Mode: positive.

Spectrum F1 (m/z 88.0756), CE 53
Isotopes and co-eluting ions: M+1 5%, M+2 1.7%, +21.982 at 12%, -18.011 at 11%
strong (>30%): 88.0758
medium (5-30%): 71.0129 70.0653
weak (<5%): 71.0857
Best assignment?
Ion C4H10NO+, likely [M+H]+ of C4H9NO; structure open. (p = 0.96). tR 992 s.
Peak formulas, by exact mass: 70.0653 C4H8N+ (loss of H2O) | 88.0758 C4H10NO+ precursor
Candidates for C4H9NO [M+H]+, with the chance of each: 2-(1-Aziridinyl)ethanol, OCCN1CC1 0.17 | pyrrolidin-3-ol, OC1CCNC1 0.06 | 3-aminobutan-2-one, CC(=O)C(C)N 0.05 | other 0.72

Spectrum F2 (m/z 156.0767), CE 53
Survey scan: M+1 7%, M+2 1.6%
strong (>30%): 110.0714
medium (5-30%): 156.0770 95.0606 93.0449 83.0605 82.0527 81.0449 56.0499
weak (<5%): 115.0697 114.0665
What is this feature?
Putatively histidine (C6H9N3O2, [M+H]+): NC(Cc1cnc[nH]1)C(=O)O. (Organic acids and derivatives / Carboxylic acids and derivatives). tR 985 s.
Peak formulas, by exact mass: 56.0499 C3H6N+ | 81.0449 C4H5N2+ (*Cc1cnc[nH]1) | 83.0605 C4H7N2+ (*Cc1cnc[nH]1) | 93.0449 C5H5N2+ (loss of CH5NO2) | 95.0606 C5H7N2+ (loss of CH3NO2) | 110.0714 C5H8N3+ histidine immonium | 156.0770 C6H10N3O2+ precursor

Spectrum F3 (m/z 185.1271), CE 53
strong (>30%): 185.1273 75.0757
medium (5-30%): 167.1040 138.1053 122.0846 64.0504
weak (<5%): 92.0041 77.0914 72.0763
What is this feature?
No annotation. tR 989 s.

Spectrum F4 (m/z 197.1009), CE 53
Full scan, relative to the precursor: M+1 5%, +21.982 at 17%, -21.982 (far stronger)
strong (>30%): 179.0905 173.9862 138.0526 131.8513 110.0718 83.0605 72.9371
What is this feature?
Ion C6H14N4NaO2+, likely [M+Na]+ of C6H14N4O2; structure open. Likely class: Carboxylic acids and derivatives. (p = 0.93). tR 986 s.
Peak formulas, by exact mass: 83.0605 C4H7N2+ | 110.0718 C5H8N3+ (loss of CH6NNaO2) | 138.0526 C5H9NNaO2+ (loss of CH5N3) | 179.0905 C6H12N4NaO+ (loss of H2O)
Candidates for C6H14N4O2 [M+Na]+, with the chance of each: Arginine, NC(N)=NCCCC(N)C(=O)O 0.25 | other 0.75

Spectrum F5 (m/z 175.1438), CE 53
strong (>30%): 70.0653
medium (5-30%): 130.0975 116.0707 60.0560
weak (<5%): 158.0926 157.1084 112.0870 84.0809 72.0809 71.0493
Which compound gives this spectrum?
The ion is C8H19N2O2+. Likely class: Carboxylic acids and derivatives. (p = 1.00). tR 989 s.
Peak formulas, by exact mass: 70.0653 C4H8N+ | 116.0707 C5H10NO2+ (loss of C3H9N)

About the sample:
MS platform: Thermo Q Exactive Orbitrap
Sample: run type: pooled QC; material: Duodenum; chromatography: HILIC; Merck SeQuant ZIC-HILIC (150 x 2.1 mm, 5 µm)
Title: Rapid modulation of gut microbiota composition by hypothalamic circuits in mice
